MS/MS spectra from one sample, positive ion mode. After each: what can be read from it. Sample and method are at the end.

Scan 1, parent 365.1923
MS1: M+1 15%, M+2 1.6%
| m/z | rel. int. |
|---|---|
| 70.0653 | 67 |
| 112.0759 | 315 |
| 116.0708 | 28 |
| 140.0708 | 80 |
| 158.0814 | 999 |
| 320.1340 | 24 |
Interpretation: Ion formula probably C15H29N2O8+. Likely class: Carboxylic acids and derivatives. Estimated probability 0.82. Eluted at 308 s. Energy setting: 30.
Peaks: 70.0653 = C4H8N+; 112.0759 = C6H10NO+; 140.0708 = C7H10NO2+; 158.0814 = C7H12NO3+

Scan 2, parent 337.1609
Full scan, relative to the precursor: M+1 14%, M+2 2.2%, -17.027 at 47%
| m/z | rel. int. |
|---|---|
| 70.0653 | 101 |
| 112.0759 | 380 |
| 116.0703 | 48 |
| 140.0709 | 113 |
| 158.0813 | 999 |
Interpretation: Likely formula C13H21NO8 ([M+NH4]+, ion C13H25N2O8+). Likely class: Carboxylic acids and derivatives. Estimated probability 0.89. Eluted at 307 s. Energy setting: 30.
Peaks: 70.0653 = C4H8N+; 112.0759 = C6H10NO+; 116.0703 = C5H10NO2+; 140.0709 = C7H10NO2+ (C6H15NO6 lost); 158.0813 = C7H12NO3+ (C6H13NO5 lost)
Possible structures for C13H21NO8 [M+NH4]+ (probability): CC(=O)N1CCCC1C(=O)OC1OC(CO)C(O)C(O)C1O (in silico): 0.16; something else: 0.84

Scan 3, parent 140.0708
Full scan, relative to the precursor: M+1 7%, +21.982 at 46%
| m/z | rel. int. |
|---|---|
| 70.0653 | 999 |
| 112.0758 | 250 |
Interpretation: Composition C7H10NO2+; not identified further. Likely class: Carboxylic acids and derivatives. Possibly formed in the source. Estimated probability 1.00. Eluted at 309 s. Energy setting: 30.
Peaks: 70.0653 = C4H8N+ (C3H2O2 lost); 112.0758 = C6H10NO+ (CO lost)

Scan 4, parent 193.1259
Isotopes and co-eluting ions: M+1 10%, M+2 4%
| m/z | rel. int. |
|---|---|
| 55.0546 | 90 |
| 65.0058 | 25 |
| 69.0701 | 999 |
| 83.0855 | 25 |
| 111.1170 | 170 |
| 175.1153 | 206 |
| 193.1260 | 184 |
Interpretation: Composition C9H21O2S+; not identified further. Estimated probability 0.97. Eluted at 307 s. Energy setting: 30.
Peaks: 55.0546 = C4H7+ (C5H14O2S lost); 69.0701 = C5H9+ (C4H12O2S lost); 111.1170 = C8H15+ (CH6O2S lost); 175.1153 = C9H19OS+ (H2O lost); 193.1260 = precursor

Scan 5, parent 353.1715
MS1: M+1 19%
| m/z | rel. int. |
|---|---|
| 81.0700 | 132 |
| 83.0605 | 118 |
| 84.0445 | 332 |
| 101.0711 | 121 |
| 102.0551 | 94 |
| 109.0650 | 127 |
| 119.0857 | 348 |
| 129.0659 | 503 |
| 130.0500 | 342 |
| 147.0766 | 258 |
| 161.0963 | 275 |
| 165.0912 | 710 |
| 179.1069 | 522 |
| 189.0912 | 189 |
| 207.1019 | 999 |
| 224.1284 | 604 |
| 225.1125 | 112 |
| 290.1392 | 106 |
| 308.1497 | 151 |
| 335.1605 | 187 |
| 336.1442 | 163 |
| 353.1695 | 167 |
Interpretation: Composition C17H25N2O6+; not identified further. Likely class: Carboxylic acids and derivatives. Estimated probability 0.99. Eluted at 308 s. Energy setting: 30.
Peaks: 81.0700 = C6H9+; 83.0605 = C4H7N2+; 84.0445 = C4H6NO+; 101.0711 = C4H9N2O+; 102.0551 = C4H8NO2+; 109.0650 = C7H9O+; 119.0857 = C9H11+; 129.0659 = C5H9N2O2+; 130.0500 = C5H8NO3+; 147.0766 = C5H11N2O3+; 161.0963 = C11H13O+ (C6H12N2O5 lost); 165.0912 = C10H13O2+ (C7H12N2O4 lost); 179.1069 = C11H15O2+ (C6H10N2O4 lost); 189.0912 = C12H13O2+ (C5H12N2O4 lost); 207.1019 = C12H15O3+ (C5H10N2O3 lost); 224.1284 = C12H18NO3+ (C5H7NO3 lost); 225.1125 = C12H17O4+ (C5H8N2O2 lost); 290.1392 = C16H20NO4+ (CH5NO2 lost); 308.1497 = C16H22NO5+ (CH3NO lost); 335.1605 = C17H23N2O5+ (H2O lost); 336.1442 = C17H22NO6+ (NH3 lost); 353.1695 = precursor

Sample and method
Organism: Arabidopsis thaliana
MS platform: Thermo Q Exactive HF hybrid Orbitrap
Material: plant tissue
Method: HILIC amide, positive mode
Title: Arabidopsis Nit1 knockout metabolomics
Accession: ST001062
